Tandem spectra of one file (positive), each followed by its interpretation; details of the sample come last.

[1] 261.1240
	moz=70.0660 | rel=803 | id=C4H8N+ pyrrolinium (proline/pyrrolidine immonium)
	moz=98.0607 | rel=167 | id=C5H8NO+
	moz=107.0497 | rel=267 | id=C7H7O+ hydroxybenzyl
	moz=113.0715 | rel=37 | id=C5H9N2O+
	moz=119.0496 | rel=21 | id=C8H7O+
	moz=136.0761 | rel=927 | id=C8H10NO+ tyrosine immonium
	moz=147.0444 | rel=55 | id=C9H7O2+
	moz=154.0741 | rel=59
	moz=155.0819 | rel=147 | id=C7H11N2O2+ (*C1N=C(O)C2CCCN2C1=O)
	moz=188.1074 | rel=23 | id=C12H14NO+ loss of C2H3NO2
	moz=233.1291 | rel=93 | id=C13H17N2O2+ loss of CO
	moz=261.1240 | rel=1000 | id=precursor
ID: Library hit: cyclo(tyrosyl-prolyl); C14H16N2O3; [M+H]+; O=C1C(Cc2ccc(O)cc2)N=C(O)C2CCCN12. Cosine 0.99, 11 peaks. Retention 209 s.

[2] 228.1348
	moz=85.0404 | rel=62 | id=C3H5N2O+
	moz=113.0352 | rel=60 | id=C4H5N2O2+
	moz=113.1079 | rel=63 | id=C6H13N2+
	moz=141.1027 | rel=580 | id=C7H13N2O+ loss of C3H5NO2
	moz=169.0977 | rel=297 | id=C8H13N2O2+ loss of C2H5NO
	moz=211.1084 | rel=1000 | id=C10H15N2O3+ loss of NH3
	moz=228.1347 | rel=34 | id=precursor
ID: Ion C10H18N3O3+, likely [M+H]+ of C10H17N3O3; structure open. Likely class: Carboxylic acids and derivatives. (p = 0.90). Retention 210 s.
Candidates for C10H17N3O3 [M+H]+, with the chance of each: Cordycedipeptide A, CCC(C)C1NC(=O)C(CC(N)=O)NC1=O, p=0.39; CC(C)CC1NC(=O)C(CC(N)=O)NC1=O, p=0.20; not listed, p=0.41

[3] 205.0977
	moz=118.0657 | rel=68 | id=C8H8N+ loss of C3H5NO2
	moz=132.0812 | rel=45 | id=C9H10N+ loss of C2H3NO2
	moz=144.0812 | rel=107 | id=C10H10N+ loss of CH3NO2
	moz=146.0604 | rel=661 | id=C9H8NO+ loss of C2H5NO
	moz=159.0920 | rel=78 | id=C10H11N2+ loss of CH2O2
	moz=170.0605 | rel=38 | id=C11H8NO+ loss of H2O + NH3
	moz=188.0711 | rel=1000 | id=C11H10NO2+ loss of NH3
ID: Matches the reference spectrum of Tryptophan. Formula C11H12N2O2, ion [M+H]+, structure NC(Cc1c[nH]c2ccccc12)C(=O)O. The isomer O=C(O)CNCc1c[nH]c2ccccc12 fits about as well. Class: Organoheterocyclic compounds > Indoles and derivatives. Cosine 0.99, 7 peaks. Retention 211 s.

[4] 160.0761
	moz=117.0577 | rel=26
	moz=118.0657 | rel=666 | id=C8H8N+ loss of C2H2O
	moz=130.0654 | rel=26 | id=C9H8N+ indolylmethyl (quinolinium)
	moz=131.0732 | rel=31
	moz=132.0812 | rel=281 | id=C9H10N+ loss of CO
	moz=133.0845 | rel=21
	moz=160.0761 | rel=1000 | id=precursor
ID: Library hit: Indole-3-acetaldehyde; C10H9NO; [M+H]+; O=CCc1c[nH]c2ccccc12. Compound class: Organoheterocyclic compounds / Indoles and derivatives. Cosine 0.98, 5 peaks. Retention 218 s.

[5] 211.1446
	moz=70.0660 | rel=341 | id=C4H8N+
	moz=85.0404 | rel=151 | id=C3H5N2O+
	moz=86.0972 | rel=178 | id=C5H12N+
	moz=96.0816 | rel=50 | id=C6H10N+
	moz=98.0607 | rel=56 | id=C5H8NO+
	moz=98.9760 | rel=57
	moz=104.9640 | rel=36
	moz=113.0352 | rel=85 | id=C4H5N2O2+ loss of C7H14
	moz=113.1079 | rel=143 | id=C6H13N2+ loss of C5H6O2
	moz=114.0917 | rel=51 | id=C6H12NO+ loss of C5H7NO
	moz=132.9588 | rel=96
	moz=138.1281 | rel=55 | id=C9H16N+ loss of C2H3NO2
	moz=141.1026 | rel=626 | id=C7H13N2O+ loss of C4H6O
	moz=146.9742 | rel=90
	moz=150.9692 | rel=80
	moz=155.1547 | rel=36 | id=C9H19N2+ loss of C2O2
	moz=164.9850 | rel=91
	moz=169.0976 | rel=130 | id=C8H13N2O2+ loss of C3H6
	moz=183.1498 | rel=164 | id=C10H19N2O+ loss of CO
	moz=196.9758 | rel=38
	moz=196.9929 | rel=103
	moz=211.1447 | rel=1000 | id=precursor
ID: Ion C11H19N2O2+, likely [M+H]+ of C11H18N2O2; structure open. (p = 0.95). Retention 222 s.
Candidates for C11H18N2O2 [M+H]+, with the chance of each: Cyclo(proline-leucine), CC(C)CC1NC(=O)C2CCCN2C1=O, p=0.26; not listed, p=0.74

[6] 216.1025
	moz=130.0656 | rel=142 | id=C9H8N+ loss of C4H6O2
	moz=158.0605 | rel=1000 | id=C10H8NO+ loss of C3H6O
	moz=159.0683 | rel=21
	moz=216.1025 | rel=374 | id=precursor
ID: Ion C13H14NO2+, likely [M+H]+ of C13H13NO2; structure open. (p = 0.98). Retention 228 s.

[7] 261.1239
	moz=70.0660 | rel=767 | id=C4H8N+ pyrrolinium (proline/pyrrolidine immonium)
	moz=98.0607 | rel=180 | id=C5H8NO+
	moz=107.0498 | rel=282 | id=C7H7O+ hydroxybenzyl
	moz=113.0715 | rel=33 | id=C5H9N2O+
	moz=119.0497 | rel=21 | id=C8H7O+
	moz=136.0761 | rel=900 | id=C8H10NO+ tyrosine immonium
	moz=147.0444 | rel=51 | id=C9H7O2+
	moz=154.0741 | rel=71
	moz=155.0819 | rel=151 | id=C7H11N2O2+ (*C1N=C(O)C2CCCN2C1=O)
	moz=188.1074 | rel=27 | id=C12H14NO+ loss of C2H3NO2
	moz=233.1290 | rel=101 | id=C13H17N2O2+ loss of CO
	moz=261.1240 | rel=1000 | id=precursor
ID: Neutral formula C14H16N2O3 ([M+H]+); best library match cyclo(tyrosyl-prolyl), SMILES O=C1C(Cc2ccc(O)cc2)N=C(O)C2CCCN12. Belongs to Carboxylic acids and derivatives. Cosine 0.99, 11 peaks. Retention 230 s.

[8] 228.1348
	moz=70.0660 | rel=54 | id=C4H8N+
	moz=85.0405 | rel=69 | id=C3H5N2O+
	moz=86.0973 | rel=36
	moz=96.0815 | rel=26
	moz=113.0352 | rel=43 | id=C4H5N2O2+
	moz=113.1080 | rel=71 | id=C6H13N2+
	moz=115.0872 | rel=28
	moz=141.1026 | rel=487 | id=C7H13N2O+ loss of C3H5NO2
	moz=169.0977 | rel=187 | id=C8H13N2O2+ loss of C2H5NO
	moz=171.9964 | rel=26
	moz=211.1083 | rel=1000 | id=C10H15N2O3+ loss of NH3
	moz=228.1349 | rel=24 | id=precursor
ID: Ion C10H18N3O3+, likely [M+H]+ of C10H17N3O3; structure open. Likely class: Carboxylic acids and derivatives. (p = 0.90). Retention 231 s.
Candidates for C10H17N3O3 [M+H]+, with the chance of each: Cordycedipeptide A, CCC(C)C1NC(=O)C(CC(N)=O)NC1=O, p=0.39; CC(C)CC1NC(=O)C(CC(N)=O)NC1=O, p=0.20; not listed, p=0.41

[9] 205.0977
	moz=118.0656 | rel=58 | id=C8H8N+ loss of C3H5NO2
	moz=132.0812 | rel=37 | id=C9H10N+ loss of C2H3NO2
	moz=144.0812 | rel=104 | id=C10H10N+ loss of CH3NO2
	moz=146.0604 | rel=613 | id=C9H8NO+ loss of C2H5NO
	moz=159.0921 | rel=74 | id=C10H11N2+ loss of CH2O2
	moz=170.0605 | rel=26 | id=C11H8NO+ loss of H2O + NH3
	moz=188.0711 | rel=1000 | id=C11H10NO2+ loss of NH3
ID: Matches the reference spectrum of Tryptophan. Formula C11H12N2O2, ion [M+H]+, structure C(N)(Cc1c[nH]c2ccccc12)C(=O)O. Alternative with the same formula: O=C(O)CNCc1c[nH]c2ccccc12. (Organoheterocyclic compounds > Indoles and derivatives). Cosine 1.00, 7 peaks. Retention 231 s.

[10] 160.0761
	moz=117.0578 | rel=30
	moz=118.0657 | rel=731 | id=C8H8N+ loss of C2H2O
	moz=130.0657 | rel=33 | id=C9H8N+ indolylmethyl (quinolinium)
	moz=131.0734 | rel=37
	moz=132.0813 | rel=279 | id=C9H10N+ loss of CO
	moz=160.0762 | rel=1000 | id=precursor
ID: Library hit: Indole-3-acetaldehyde; C10H9NO; [M+H]+; O=CCc1c[nH]c2ccccc12. Belongs to Indoles and derivatives. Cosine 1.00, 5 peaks. Retention 239 s.

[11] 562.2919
	moz=70.0660 | rel=696 | id=C4H8N+
	moz=104.0533 | rel=264 | id=C4H10NS+
	moz=144.8827 | rel=43
	moz=145.8119 | rel=40
	moz=151.8925 | rel=34
	moz=185.0924 | rel=166 | id=C8H13N2O3+
	moz=213.2227 | rel=44 | id=C14H29O+
	moz=229.1551 | rel=1000 | id=C11H21N2O3+
	moz=325.7262 | rel=37
	moz=347.1001 | rel=43
	moz=360.1982 | rel=48
	moz=438.7919 | rel=40
ID: Ion C24H44N5O8S+, likely [M+H]+ of C24H43N5O8S; structure open. (p = 0.93). Retention 242 s.
Candidates for C24H43N5O8S [M+H]+, with the chance of each: CSCCC(NC(=O)C(NC(=O)C(N)C(C)O)C(C)O)C(=O)N1CCCC1C(=O)NC(CC(C)C)C(=O)O (in silico), p=0.07; CCC(C)C(NC(=O)C1CCCN1C(=O)C(CCSC)NC(=O)C(NC(=O)C(N)C(C)O)C(C)O)C(=O)O (in silico), p=0.05; not listed, p=0.88

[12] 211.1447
	moz=70.0660 | rel=317 | id=C4H8N+
	moz=85.0404 | rel=168 | id=C3H5N2O+
	moz=86.0972 | rel=157 | id=C5H12N+
	moz=96.0814 | rel=78 | id=C6H10N+
	moz=98.0607 | rel=57 | id=C5H8NO+
	moz=98.9759 | rel=47
	moz=104.9640 | rel=44
	moz=113.0352 | rel=87 | id=C4H5N2O2+ loss of C7H14
	moz=113.1079 | rel=127 | id=C6H13N2+ loss of C5H6O2
	moz=114.0918 | rel=39 | id=C6H12NO+ loss of C5H7NO
	moz=116.9865 | rel=45
	moz=132.9586 | rel=82
	moz=138.1281 | rel=65 | id=C9H16N+ loss of C2H3NO2
	moz=141.1026 | rel=715 | id=C7H13N2O+ loss of C4H6O
	moz=146.9743 | rel=101
	moz=150.9692 | rel=62
	moz=154.9651 | rel=49
	moz=164.9850 | rel=95
	moz=169.0976 | rel=138 | id=C8H13N2O2+ loss of C3H6
	moz=183.1498 | rel=172 | id=C10H19N2O+ loss of CO
	moz=196.9930 | rel=145
	moz=211.1447 | rel=1000 | id=precursor
ID: Ion C11H19N2O2+, likely [M+H]+ of C11H18N2O2; structure open. Likely class: Carboxylic acids and derivatives. (p = 0.93). Retention 243 s.
Candidates for C11H18N2O2 [M+H]+, with the chance of each: Cyclo(proline-leucine), CC(C)CC1NC(=O)C2CCCN2C1=O, p=0.22; not listed, p=0.78

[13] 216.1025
	moz=130.0656 | rel=153 | id=C9H8N+ loss of C4H6O2
	moz=158.0605 | rel=1000 | id=C10H8NO+ loss of C3H6O
	moz=159.0683 | rel=25
	moz=216.1025 | rel=310 | id=precursor
ID: Ion C13H14NO2+, likely [M+H]+ of C13H13NO2; structure open. (p = 0.98). Retention 249 s.

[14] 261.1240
	moz=70.0660 | rel=605 | id=C4H8N+ pyrrolinium (proline/pyrrolidine immonium)
	moz=98.0607 | rel=95 | id=C5H8NO+
	moz=107.0497 | rel=168 | id=C7H7O+ hydroxybenzyl
	moz=113.0715 | rel=17 | id=C5H9N2O+
	moz=136.0761 | rel=685 | id=C8H10NO+ tyrosine immonium
	moz=147.0443 | rel=36 | id=C9H7O2+
	moz=154.0741 | rel=40
	moz=155.0818 | rel=117 | id=C7H11N2O2+ (*C1N=C(O)C2CCCN2C1=O)
	moz=188.1074 | rel=14 | id=C12H14NO+ loss of C2H3NO2
	moz=233.1289 | rel=88 | id=C13H17N2O2+ loss of CO
	moz=261.1239 | rel=1000 | id=precursor
ID: cyclo(tyrosyl-prolyl), C14H16N2O3, [M+H]+, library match (level 2). SMILES O=C1C(Cc2ccc(O)cc2)N=C(O)C2CCCN12 A positional isomer or stereoisomer could give the same spectrum. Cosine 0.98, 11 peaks. Retention 251 s.

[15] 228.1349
	moz=70.0660 | rel=22
	moz=85.0404 | rel=73 | id=C3H5N2O+
	moz=113.0353 | rel=35
	moz=113.1080 | rel=68 | id=C6H13N2+
	moz=141.1027 | rel=676 | id=C7H13N2O+ loss of C3H5NO2
	moz=169.0977 | rel=204 | id=C8H13N2O2+ loss of C2H5NO
	moz=211.1084 | rel=1000 | id=C10H15N2O3+ loss of NH3
	moz=228.1342 | rel=28 | id=precursor
ID: Ion C10H18N3O3+, likely [M+H]+ of C10H17N3O3; structure open. Likely class: Carboxylic acids and derivatives. (p = 0.90). Retention 252 s.
Candidates for C10H17N3O3 [M+H]+, with the chance of each: Cordycedipeptide A, CCC(C)C1NC(=O)C(CC(N)=O)NC1=O, p=0.39; CC(C)CC1NC(=O)C(CC(N)=O)NC1=O, p=0.20; not listed, p=0.41

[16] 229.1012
	moz=70.0660 | rel=49 | id=C4H8N+
	moz=86.0972 | rel=24
	moz=116.0712 | rel=35
	moz=125.0714 | rel=101 | id=C6H9N2O+
	moz=153.1027 | rel=47 | id=C8H13N2O+ loss of C2H4OS
	moz=172.9930 | rel=32
	moz=181.0977 | rel=1000 | id=C9H13N2O2+ loss of CH4S
	moz=212.1120 | rel=23
	moz=229.1011 | rel=147 | id=precursor
ID: Ion formula C10H17N2O2S+; adduct and structure open. (p = 1.00). Retention 253 s.

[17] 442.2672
	moz=70.0660 | rel=580 | id=C4H8N+
	moz=86.0972 | rel=139 | id=C5H12N+
	moz=133.0614 | rel=70 | id=C4H9N2O3+
	moz=185.1652 | rel=103 | id=C10H21N2O+
	moz=213.0876 | rel=123 | id=C9H13N2O4+
	moz=230.1141 | rel=1000 | id=C9H16N3O4+
ID: Ion C20H36N5O6+, likely [M+H]+ of C20H35N5O6; structure open. (p = 1.00). Retention 253 s.
Candidates for C20H35N5O6 [M+H]+, with the chance of each: CC(C)CC(N)C(=O)NC(C(=O)N1CCCC1C(=O)NC(CC(N)=O)C(=O)O)C(C)C (in silico), p=0.07; CCC(C)C(N)C(=O)NC(C(=O)N1CCCC1C(=O)NC(CC(N)=O)C(=O)O)C(C)C (in silico), p=0.04; not listed, p=0.89

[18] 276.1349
	moz=84.0451 | rel=156 | id=C4H6NO+
	moz=84.0816 | rel=88 | id=C5H10N+
	moz=86.0973 | rel=20
	moz=120.0813 | rel=927 | id=C8H10N+
	moz=129.1028 | rel=481 | id=C6H13N2O+
	moz=136.0761 | rel=62 | id=C8H10NO+
	moz=186.0919 | rel=83 | id=C12H12NO+ loss of C2H6N2O2
	moz=231.1134 | rel=713 | id=C13H15N2O2+ loss of CH3NO
	moz=259.1084 | rel=1000 | id=C14H15N2O3+ loss of NH3
	moz=259.1446 | rel=75
	moz=276.1339 | rel=23 | id=precursor
ID: Ion formula C14H18N3O3+; adduct and structure open. Likely class: Carboxylic acids and derivatives. (p = 1.00). Retention 258 s.
Candidates for C14H17N3O3 [M+H]+, with the chance of each: Cyclo(S-Phe-S-Gln), NC(=O)CCC1NC(=O)C(Cc2ccccc2)NC1=O, p=0.30; not listed, p=0.70

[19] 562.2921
	moz=56.0504 | rel=40 | id=C3H6N+
	moz=70.0660 | rel=658 | id=C4H8N+
	moz=104.0534 | rel=300 | id=C4H10NS+
	moz=141.0664 | rel=37
	moz=175.1081 | rel=45 | id=C7H15N2O3+
	moz=179.1865 | rel=23
	moz=185.0926 | rel=149 | id=C8H13N2O3+
	moz=203.1033 | rel=46 | id=C8H15N2O4+
	moz=213.1239 | rel=21
	moz=229.1553 | rel=1000 | id=C11H21N2O3+
	moz=306.1452 | rel=20
	moz=342.0109 | rel=22
	moz=360.1940 | rel=46
	moz=533.9493 | rel=23
ID: Ion C24H44N5O8S+, likely [M+H]+ of C24H43N5O8S; structure open. (p = 0.95). Retention 264 s.
Candidates for C24H43N5O8S [M+H]+, with the chance of each: CSCCC(NC(=O)C(NC(=O)C(N)C(C)O)C(C)O)C(=O)N1CCCC1C(=O)NC(CC(C)C)C(=O)O (in silico), p=0.07; CCC(C)C(NC(=O)C1CCCN1C(=O)C(CCSC)NC(=O)C(NC(=O)C(N)C(C)O)C(C)O)C(=O)O (in silico), p=0.05; not listed, p=0.88

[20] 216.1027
	moz=130.0656 | rel=136 | id=C9H8N+ loss of C4H6O2
	moz=158.0605 | rel=1000 | id=C10H8NO+ loss of C3H6O
	moz=216.1026 | rel=509 | id=precursor
ID: Ion C13H14NO2+, likely [M+H]+ of C13H13NO2; structure open. (p = 0.98). Retention 270 s.

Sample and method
Organism or sample type: Pseudomonas frederiksbergensis
Acquired on: Q Exactive
Preparation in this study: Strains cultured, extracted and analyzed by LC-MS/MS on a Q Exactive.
This injection: strain: OS210
Project: Tiny Earth JGI strains Batch 1
